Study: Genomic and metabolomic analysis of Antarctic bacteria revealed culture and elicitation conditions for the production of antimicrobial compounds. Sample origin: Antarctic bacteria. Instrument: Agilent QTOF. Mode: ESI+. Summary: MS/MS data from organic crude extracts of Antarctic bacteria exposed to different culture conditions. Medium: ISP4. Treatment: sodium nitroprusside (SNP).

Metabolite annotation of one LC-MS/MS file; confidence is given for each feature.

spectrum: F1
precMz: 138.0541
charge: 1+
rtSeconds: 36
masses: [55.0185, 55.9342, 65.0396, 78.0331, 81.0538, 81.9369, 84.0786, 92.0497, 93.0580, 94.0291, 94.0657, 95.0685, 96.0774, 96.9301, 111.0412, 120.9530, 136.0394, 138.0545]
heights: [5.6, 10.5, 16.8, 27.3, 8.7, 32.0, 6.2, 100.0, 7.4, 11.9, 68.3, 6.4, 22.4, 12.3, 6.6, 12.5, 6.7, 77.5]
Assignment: Composition C7H8NO2+; not identified further.
Peak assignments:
- 55.0185: C3H3O+ (C4H5NO lost)
- 65.0396: C5H5+ (C2H3NO2 lost)
- 78.0331: C5H4N+ (C2H4O2 lost)
- 92.0497: C6H6N+ (CH2O2 lost)
- 94.0291: C5H4NO+ (C2H4O lost)
- 94.0657: C6H8N+ (CO2 lost)
- 138.0545: C7H8NO2+ (precursor)

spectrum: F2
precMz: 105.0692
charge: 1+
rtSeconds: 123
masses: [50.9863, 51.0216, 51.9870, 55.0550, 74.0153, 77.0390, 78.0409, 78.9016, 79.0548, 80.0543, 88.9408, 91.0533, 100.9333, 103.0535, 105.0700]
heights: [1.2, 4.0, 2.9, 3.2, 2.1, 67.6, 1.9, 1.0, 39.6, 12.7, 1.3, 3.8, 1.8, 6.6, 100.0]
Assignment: Composition C8H9+; not identified further.
Peak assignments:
- 51.0216: C4H3+ (C4H6 lost)
- 55.0550: C4H7+ (C4H2 lost)
- 77.0390: C6H5+ (C2H4 lost)
- 79.0548: C6H7+ (C2H2 lost)
- 91.0533: C7H7+ (CH2 lost)
- 105.0700: C8H9+ (precursor)

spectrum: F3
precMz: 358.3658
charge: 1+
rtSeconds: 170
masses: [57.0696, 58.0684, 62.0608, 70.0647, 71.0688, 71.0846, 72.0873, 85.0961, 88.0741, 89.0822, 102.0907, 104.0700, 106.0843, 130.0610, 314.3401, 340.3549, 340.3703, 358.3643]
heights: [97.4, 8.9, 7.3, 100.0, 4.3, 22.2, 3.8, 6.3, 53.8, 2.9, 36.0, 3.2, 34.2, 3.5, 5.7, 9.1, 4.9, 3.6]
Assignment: Composition C22H48NO2+; not identified further.
Peak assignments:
- 57.0696: C4H9+
- 71.0846: C5H11+
- 314.3401: C20H44NO+ (C2H4O lost)
- 340.3549: C22H46NO+ (H2O lost)
- 358.3643: C22H48NO2+ (precursor)

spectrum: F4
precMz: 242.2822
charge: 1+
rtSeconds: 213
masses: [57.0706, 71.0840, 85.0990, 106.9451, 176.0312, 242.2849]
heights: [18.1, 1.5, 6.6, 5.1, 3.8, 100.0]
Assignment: Composition C16H36N+; not identified further.
Peak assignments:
- 57.0706: C4H9+
- 71.0840: C5H11+
- 242.2849: C16H36N+ (precursor)

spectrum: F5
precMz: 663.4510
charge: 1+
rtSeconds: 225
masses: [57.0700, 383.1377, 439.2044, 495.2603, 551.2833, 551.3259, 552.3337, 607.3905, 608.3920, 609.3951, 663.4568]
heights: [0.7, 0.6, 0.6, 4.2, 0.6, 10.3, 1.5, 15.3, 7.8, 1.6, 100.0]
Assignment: C42H63O4P, [M+H]+: Tris(2,4-di-tert-butylphenyl)phosphate or an isomer (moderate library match). CC(C)(C)c1ccc(OP(=O)(Oc2ccc(C(C)(C)C)cc2C(C)(C)C)Oc2ccc(C(C)(C)C)cc2C(C)(C)C)c(C(C)(C)C)c1.
Peak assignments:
- 383.1377: C22H24O4P+
- 439.2044: C26H32O4P+
- 551.3259: C34H48O4P+
- 607.3905: C38H56O4P+ (C4H8 lost)
- 663.4568: C42H64O4P+ (precursor)

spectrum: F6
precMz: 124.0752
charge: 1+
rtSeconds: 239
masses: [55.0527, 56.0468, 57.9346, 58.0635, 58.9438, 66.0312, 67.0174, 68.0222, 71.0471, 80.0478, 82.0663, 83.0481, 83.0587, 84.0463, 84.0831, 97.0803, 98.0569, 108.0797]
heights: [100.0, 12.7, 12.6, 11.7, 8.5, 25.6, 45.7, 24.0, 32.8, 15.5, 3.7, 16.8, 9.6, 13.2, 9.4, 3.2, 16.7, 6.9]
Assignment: C7H10NO+; most likely C7H9NO as [M+H]+. No structure assigned.
Peak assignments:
- 55.0527: C4H7+ (C3H3NO lost)
- 58.0635: C3H8N+ (C4H2O lost)
- 67.0174: C4H3O+ (C3H7N lost)
- 80.0478: C5H6N+ (C2H4O lost)
- 83.0481: C5H7O+ (C2H3N lost)
